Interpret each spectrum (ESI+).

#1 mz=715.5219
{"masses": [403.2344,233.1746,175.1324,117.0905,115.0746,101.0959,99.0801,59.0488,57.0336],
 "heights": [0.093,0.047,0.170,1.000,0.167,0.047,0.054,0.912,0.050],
 "annotation": ["","C12H25O4+","C9H19O3+","C6H13O2+","C6H11O2+","C6H13O+","C6H11O+","C3H7O+","C3H5O+"]}
What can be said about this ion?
C36H74O13, seen as [M+H]+; assigned to PPG (12), CC(O)COC(C)COC(C)COC(C)COC(C)COC(C)COC(C)COC(C)COC(C)COC(C)COC(C)COC(C)CO. Class: Organooxygen compounds. It comes off at 9.0 min.
Structure candidates for C36H74O13 [M+H]+, most likely first: PPG (12), CC(O)COC(C)COC(C)COC(C)COC(C)COC(C)COC(C)COC(C)COC(C)COC(C)COC(C)COC(C)CO: 0.94; something else: 0.06

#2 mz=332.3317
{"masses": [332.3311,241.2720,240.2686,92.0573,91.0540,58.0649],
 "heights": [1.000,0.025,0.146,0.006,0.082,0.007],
 "annotation": ["C23H42N+ (precursor)","","C16H34N+ (C7H8 lost)","","C7H7+","C3H8N+"]}
Annotation?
[M]+ of C23H42N: Benzyl-dimethyl-tetradecylammonium, CCCCCCCCCCCCCC[N+](C)(C)Cc1ccccc1, or an isomer much like it. Class: Benzene and substituted derivatives. It comes off at 9.3 min.
Structure candidates for C23H42N [M]+, most likely first: Benzyl-dimethyl-tetradecylammonium, CCCCCCCCCCCCCC[N+](C)(C)Cc1ccccc1: 0.96; something else: 0.04

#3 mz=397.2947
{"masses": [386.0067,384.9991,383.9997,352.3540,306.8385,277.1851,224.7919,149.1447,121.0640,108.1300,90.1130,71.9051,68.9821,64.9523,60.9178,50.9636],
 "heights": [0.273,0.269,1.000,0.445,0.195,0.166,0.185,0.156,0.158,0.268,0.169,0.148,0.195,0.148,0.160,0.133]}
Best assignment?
Unknown. It comes off at 9.9 min.

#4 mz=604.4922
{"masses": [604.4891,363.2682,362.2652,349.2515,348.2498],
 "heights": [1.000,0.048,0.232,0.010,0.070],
 "annotation": ["C35H67NNaO5+ (precursor)","","C20H37NNaO3+","","C19H35NNaO3+"]}
What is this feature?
Ion C35H67NNaO5+, likely [M+Na]+ of C35H67NO5; structure open. Class: Carboxylic acids and derivatives. It comes off at 11.4 min.
Structure candidates for C35H67NO5 [M+Na]+, most likely first: 2-(9-pentadecanoyloxyoctadecanoylamino)acetic acid, CCCCCCCCCCCCCCC(=O)OC(CCCCCCCCC)CCCCCCCC(=O)NCC(=O)O: 0.18; CCCCCCCCCCCCCCCC(CC(=O)NCC(=O)O)OC(=O)CCCCCCCCCCCC(C)C (in silico): 0.03; COC(=O)CNC(=O)CC(CCCCCCCCCCCC(C)C)OC(=O)CCCCCCCCCCCC(C)C (in silico): 0.03; CC(C)CCCCCCCCCCCCC(CC(=O)NCC(=O)O)OC(=O)CCCCCCCCCCCC(C)C (in silico): 0.03; something else: 0.73

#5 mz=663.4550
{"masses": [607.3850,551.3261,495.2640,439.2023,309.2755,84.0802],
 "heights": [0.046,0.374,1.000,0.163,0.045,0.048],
 "annotation": ["","C34H48O4P+","C30H40O4P+","C26H32O4P+","",""]}
Best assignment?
[M+H]+ of Tris(2,4-di-tert-butylphenyl)phosphate (C42H63O4P); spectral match. CC(C)(C)c1ccc(OP(=O)(Oc2ccc(C(C)(C)C)cc2C(C)(C)C)Oc2ccc(C(C)(C)C)cc2C(C)(C)C)c(C(C)(C)C)c1. (Organic acids and derivatives > Organic phosphoric acids and derivatives). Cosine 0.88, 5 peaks. It comes off at 11.1 min.

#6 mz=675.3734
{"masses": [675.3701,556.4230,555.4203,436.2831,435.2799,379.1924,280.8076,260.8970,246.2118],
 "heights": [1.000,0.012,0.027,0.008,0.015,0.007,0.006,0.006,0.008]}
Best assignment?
Not annotated. It comes off at 12.4 min.

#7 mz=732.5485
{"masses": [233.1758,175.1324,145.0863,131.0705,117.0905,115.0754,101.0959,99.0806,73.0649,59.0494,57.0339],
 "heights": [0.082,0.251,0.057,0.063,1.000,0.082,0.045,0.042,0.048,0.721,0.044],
 "annotation": ["","C9H19O3+","C7H13O3+","C6H11O3+","C6H13O2+","C6H11O2+","C6H13O+","C6H11O+","C4H9O+","C3H7O+","C3H5O+"]}
Best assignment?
C36H74O13, seen as [M+NH4]+; assigned to PPG (12), CC(O)COC(C)COC(C)COC(C)COC(C)COC(C)COC(C)COC(C)COC(C)COC(C)COC(C)COC(C)CO. Class: Organooxygen compounds. It comes off at 9.0 min.
Structure candidates for C36H74O13 [M+NH4]+, most likely first: PPG (12), CC(O)COC(C)COC(C)COC(C)COC(C)COC(C)COC(C)COC(C)COC(C)COC(C)COC(C)COC(C)CO: 0.93; something else: 0.07

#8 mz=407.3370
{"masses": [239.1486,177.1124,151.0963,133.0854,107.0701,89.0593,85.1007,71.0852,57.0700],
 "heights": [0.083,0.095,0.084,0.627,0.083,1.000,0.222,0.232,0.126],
 "annotation": ["C10H23O6+","","C6H15O4+","","","","C6H13+","C5H11+","C4H9+"]}
What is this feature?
Level 3: C22H46O6 | [M+H]+ | Laureth-5 or isomer | CCCCCCCCCCCCOCCOCCOCCOCCOCCO Chain, branch and double-bond positions are not determined. Class: Organic oxygen compounds > Organooxygen compounds. It comes off at 10.2 min.

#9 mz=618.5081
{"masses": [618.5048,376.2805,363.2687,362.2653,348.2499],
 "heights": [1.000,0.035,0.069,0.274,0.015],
 "annotation": ["C36H69NNaO5+ (precursor)","C21H39NNaO3+","","C20H37NNaO3+","C19H35NNaO3+"]}
Best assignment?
Ion C36H69NNaO5+, likely [M+Na]+ of C36H69NO5; structure open. Class: Carboxylic acids and derivatives. It comes off at 12.7 min.
Structure candidates for C36H69NO5 [M+Na]+, most likely first: 2-(3-hexadecanoyloxyoctadecanoylamino)acetic acid, CCCCCCCCCCCCCCCC(=O)OC(CCCCCCCCCCCCCCC)CC(=O)NCC(=O)O: 0.19; something else: 0.81

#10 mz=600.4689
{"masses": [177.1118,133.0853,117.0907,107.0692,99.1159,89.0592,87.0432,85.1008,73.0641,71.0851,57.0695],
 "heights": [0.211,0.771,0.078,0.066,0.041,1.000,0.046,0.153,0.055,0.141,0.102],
 "annotation": ["C8H17O4+","C6H13O3+","C6H13O2+","","","C4H9O2+","","C6H13+","C4H9O+","C5H11+","C4H9+"]}
Annotation?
Neutral formula C30H62O10 ([M+NH4]+); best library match Polidocanol, SMILES CCCCCCCCCCCCOCCOCCOCCOCCOCCOCCOCCOCCOCCO. Chain, branch and double-bond positions are not determined. Belongs to Organooxygen compounds. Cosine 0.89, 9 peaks. It comes off at 10.8 min.

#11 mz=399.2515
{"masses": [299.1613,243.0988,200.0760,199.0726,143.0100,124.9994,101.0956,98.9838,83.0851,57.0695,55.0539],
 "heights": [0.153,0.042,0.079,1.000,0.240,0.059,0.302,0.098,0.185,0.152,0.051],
 "annotation": ["C12H28O6P+","C8H20O6P+","","C6H16O5P+","C2H8O5P+","C2H6O4P+","C6H13O+","H4O4P+","C6H11+","C4H9+",""]}
Annotation?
Putatively Tri(butoxyethyl)phosphate (C18H39O7P, [M+H]+): CCCCOCCOP(=O)(OCCOCCCC)OCCOCCCC. Class: Organic acids and derivatives > Organic phosphoric acids and derivatives. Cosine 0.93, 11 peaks. It comes off at 9.6 min.

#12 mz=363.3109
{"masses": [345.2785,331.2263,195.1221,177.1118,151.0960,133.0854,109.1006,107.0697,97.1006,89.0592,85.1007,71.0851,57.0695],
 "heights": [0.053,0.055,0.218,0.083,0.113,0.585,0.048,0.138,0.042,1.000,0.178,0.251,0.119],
 "annotation": ["","","C8H19O5+","","C6H15O4+","","","C4H11O3+","C7H13+","","C6H13+","C5H11+","C4H9+"]}
What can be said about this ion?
Tentative: 3,6,9,12-Tetraoxatetracosan-1-ol (C20H42O5, [M+H]+), C(COCCO)OCCOCCOCCCCCCCCCCCC, or a close isomer. Chain isomers are possible. It comes off at 10.2 min.

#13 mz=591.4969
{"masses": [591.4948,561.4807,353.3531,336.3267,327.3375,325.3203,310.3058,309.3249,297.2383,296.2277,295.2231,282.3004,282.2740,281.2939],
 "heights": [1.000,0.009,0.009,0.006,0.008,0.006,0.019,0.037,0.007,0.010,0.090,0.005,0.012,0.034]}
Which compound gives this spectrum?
Not annotated. It comes off at 12.3 min.

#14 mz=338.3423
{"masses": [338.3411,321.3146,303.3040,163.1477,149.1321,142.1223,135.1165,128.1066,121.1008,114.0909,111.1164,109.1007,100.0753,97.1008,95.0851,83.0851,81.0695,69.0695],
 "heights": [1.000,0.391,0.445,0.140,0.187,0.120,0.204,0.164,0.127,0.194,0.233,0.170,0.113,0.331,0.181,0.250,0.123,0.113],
 "annotation": ["C22H44NO+ (precursor)","C22H41O+ (NH3 lost)","C22H39+ (H2O + NH3 lost)","C12H19+","C11H17+","C8H16NO+","C10H15+","C7H14NO+","C9H13+","C6H12NO+","C8H15+","C8H13+","C5H10NO+","C7H13+","C7H11+","C6H11+","C6H9+",""]}
Identity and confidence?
C22H43NO, seen as [M+H]+: FA 22:1 amide. Compound class: fatty acid amide. It comes off at 11.5 min.

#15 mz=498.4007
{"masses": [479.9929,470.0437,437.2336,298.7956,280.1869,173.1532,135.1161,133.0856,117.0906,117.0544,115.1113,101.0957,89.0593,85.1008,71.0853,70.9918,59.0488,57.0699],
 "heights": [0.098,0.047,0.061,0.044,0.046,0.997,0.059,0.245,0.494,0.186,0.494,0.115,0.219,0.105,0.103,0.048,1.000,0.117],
 "annotation": ["","","","","","C10H21O2+","C10H15+","C6H13O3+","C6H13O2+","C5H9O3+","C7H15O+","C6H13O+","C4H9O2+","C6H13+","C5H11+","","C3H7O+","C4H9+"]}
Which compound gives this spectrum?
Ion C25H56NO8+, likely [M+NH4]+ of C25H52O8; structure open. Class: Organooxygen compounds. It comes off at 9.5 min.
Structure candidates for C25H52O8 [M+NH4]+, most likely first: CCCCOCC(C)OCC(C)OCC(C)OCC(C)OCC(C)OCC(C)OCC(C)O: 0.36; CCCCOC(C)COC(C)COC(C)COC(C)COC(C)COC(C)COC(C)CO: 0.07; CCC(C)OCC(C)OCC(C)OCC(C)OCC(C)OCC(C)OCC(C)OCC(C)O: 0.05; CC(C)COC(C)COC(C)COC(C)COC(C)COC(C)COC(C)COC(C)CO: 0.04; something else: 0.48

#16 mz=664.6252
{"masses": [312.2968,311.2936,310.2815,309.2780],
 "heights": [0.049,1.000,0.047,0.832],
 "annotation": ["","C20H39O2+","","C20H37O2+"]}
Best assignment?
Precursor ion composition C42H82NO4+; no structure assigned. It comes off at 12.3 min.

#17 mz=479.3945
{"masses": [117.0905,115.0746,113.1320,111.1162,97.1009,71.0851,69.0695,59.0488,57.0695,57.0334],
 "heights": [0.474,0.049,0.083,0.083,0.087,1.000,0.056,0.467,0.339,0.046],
 "annotation": ["C6H13O2+","C6H11O2+","C8H17+","C8H15+","C7H13+","C5H11+","C5H9+","C3H7O+","C4H9+","C3H5O+"]}
Best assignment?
Ion C26H55O7+, likely [M+H]+ of C26H54O7; structure open. Class: Organooxygen compounds. It comes off at 10.6 min.
Structure candidates for C26H54O7 [M+H]+, most likely first: CCCCCCCCOCC(C)OCC(C)OCC(C)OCC(C)OCC(C)OCC(C)O (in silico): 0.10; CCCCC(CC)COCC(C)OCC(C)OCC(C)OCC(C)OCC(C)OCC(C)O (in silico): 0.07; CCCCCCCCOC(C)COC(C)COC(C)COC(C)COC(C)COC(C)CO: 0.05; something else: 0.78

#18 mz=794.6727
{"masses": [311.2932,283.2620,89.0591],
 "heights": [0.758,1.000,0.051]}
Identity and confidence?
Not annotated. It comes off at 12.0 min.

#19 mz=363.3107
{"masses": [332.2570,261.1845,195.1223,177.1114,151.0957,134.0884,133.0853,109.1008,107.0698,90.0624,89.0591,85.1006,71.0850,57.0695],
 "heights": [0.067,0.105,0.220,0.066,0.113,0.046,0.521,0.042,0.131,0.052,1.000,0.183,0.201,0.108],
 "annotation": ["","","C8H19O5+","","C6H15O4+","","","","C4H11O3+","","","C6H13+","C5H11+","C4H9+"]}
Annotation?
[M+H]+ of C20H42O5. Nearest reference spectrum 3,6,9,12-Tetraoxatetracosan-1-ol, CCCCCCCCCCCCOCCOCCOCCOCCO; the fit is partial, so an isomer is as likely. Branching and double-bond position are not determined by this spectrum. It comes off at 10.0 min.

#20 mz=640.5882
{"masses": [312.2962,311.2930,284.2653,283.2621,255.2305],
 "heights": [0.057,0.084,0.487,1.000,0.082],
 "annotation": ["","C20H39O2+","","C18H35O2+","C16H31O2+"]}
Identity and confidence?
Best ion formula, uncertain: C39H78NO5+. It comes off at 11.7 min.

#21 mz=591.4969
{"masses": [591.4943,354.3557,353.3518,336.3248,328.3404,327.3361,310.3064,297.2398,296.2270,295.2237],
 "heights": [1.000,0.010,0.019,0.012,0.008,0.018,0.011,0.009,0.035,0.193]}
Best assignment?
No annotation. It comes off at 12.3 min.

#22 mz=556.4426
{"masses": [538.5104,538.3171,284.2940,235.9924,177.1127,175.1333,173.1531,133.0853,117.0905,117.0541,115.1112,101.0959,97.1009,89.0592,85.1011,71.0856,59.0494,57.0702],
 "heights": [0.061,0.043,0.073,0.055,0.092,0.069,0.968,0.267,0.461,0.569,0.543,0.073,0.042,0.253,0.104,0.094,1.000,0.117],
 "annotation": ["","","C18H38NO+","","","","C10H21O2+","C6H13O3+","C6H13O2+","C5H9O3+","C7H15O+","C6H13O+","C7H13+","C4H9O2+","C6H13+","C5H11+","C3H7O+","C4H9+"]}
Which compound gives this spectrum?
Ion C28H62NO9+, likely [M+NH4]+ of C28H58O9; structure open. Class: Organooxygen compounds. It comes off at 9.8 min.

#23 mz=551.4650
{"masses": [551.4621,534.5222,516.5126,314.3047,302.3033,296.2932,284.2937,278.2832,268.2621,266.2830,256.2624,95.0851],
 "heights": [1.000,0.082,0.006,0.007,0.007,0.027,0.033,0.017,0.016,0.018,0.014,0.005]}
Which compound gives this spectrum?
No confident match or formula. It comes off at 12.1 min.

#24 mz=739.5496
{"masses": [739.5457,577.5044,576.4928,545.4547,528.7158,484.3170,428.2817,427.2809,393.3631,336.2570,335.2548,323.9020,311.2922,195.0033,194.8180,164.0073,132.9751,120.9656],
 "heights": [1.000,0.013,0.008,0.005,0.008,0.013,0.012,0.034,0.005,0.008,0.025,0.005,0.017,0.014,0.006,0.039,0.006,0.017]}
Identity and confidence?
Unknown. It comes off at 12.2 min.

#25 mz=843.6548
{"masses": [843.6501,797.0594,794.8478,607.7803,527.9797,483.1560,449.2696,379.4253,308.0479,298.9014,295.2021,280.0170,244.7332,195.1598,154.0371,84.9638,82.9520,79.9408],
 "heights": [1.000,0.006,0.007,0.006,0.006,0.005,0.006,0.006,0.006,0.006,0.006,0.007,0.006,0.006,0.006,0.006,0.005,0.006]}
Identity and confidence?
No confident match or formula. It comes off at 11.8 min.

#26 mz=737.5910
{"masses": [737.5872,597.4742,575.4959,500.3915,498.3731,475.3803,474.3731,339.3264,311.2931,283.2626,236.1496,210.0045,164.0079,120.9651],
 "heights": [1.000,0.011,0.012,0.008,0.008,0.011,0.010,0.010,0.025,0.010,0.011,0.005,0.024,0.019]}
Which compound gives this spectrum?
Unassigned. It comes off at 12.6 min.

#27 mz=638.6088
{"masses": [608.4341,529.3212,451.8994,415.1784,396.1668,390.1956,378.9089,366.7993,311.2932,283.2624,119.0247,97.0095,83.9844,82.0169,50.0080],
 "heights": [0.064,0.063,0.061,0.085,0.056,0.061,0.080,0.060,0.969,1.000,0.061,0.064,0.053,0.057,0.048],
 "annotation": ["","","","","","","","","C20H39O2+","C18H35O2+","","","","",""]}
Identity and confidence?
Ion formula C40H80NO4+; adduct and structure open. It comes off at 12.2 min.

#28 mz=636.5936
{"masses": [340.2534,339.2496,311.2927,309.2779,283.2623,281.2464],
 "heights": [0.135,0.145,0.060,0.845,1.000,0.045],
 "annotation": ["","","C20H39O2+","C20H37O2+","C18H35O2+","C18H33O2+"]}
Identity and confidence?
Best ion formula, uncertain: C40H78NO4+. Class: Fatty Acyls. It comes off at 11.8 min.

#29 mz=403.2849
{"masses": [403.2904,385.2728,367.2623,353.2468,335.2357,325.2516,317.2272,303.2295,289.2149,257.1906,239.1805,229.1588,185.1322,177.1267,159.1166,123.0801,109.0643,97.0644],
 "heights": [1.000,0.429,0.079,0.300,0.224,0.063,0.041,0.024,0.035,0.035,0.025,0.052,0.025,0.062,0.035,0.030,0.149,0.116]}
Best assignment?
Unassigned. It comes off at 9.3 min.

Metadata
Source given for the study: environmental samples
Mass spectrometer: LTQ Orbitrap Elite
Study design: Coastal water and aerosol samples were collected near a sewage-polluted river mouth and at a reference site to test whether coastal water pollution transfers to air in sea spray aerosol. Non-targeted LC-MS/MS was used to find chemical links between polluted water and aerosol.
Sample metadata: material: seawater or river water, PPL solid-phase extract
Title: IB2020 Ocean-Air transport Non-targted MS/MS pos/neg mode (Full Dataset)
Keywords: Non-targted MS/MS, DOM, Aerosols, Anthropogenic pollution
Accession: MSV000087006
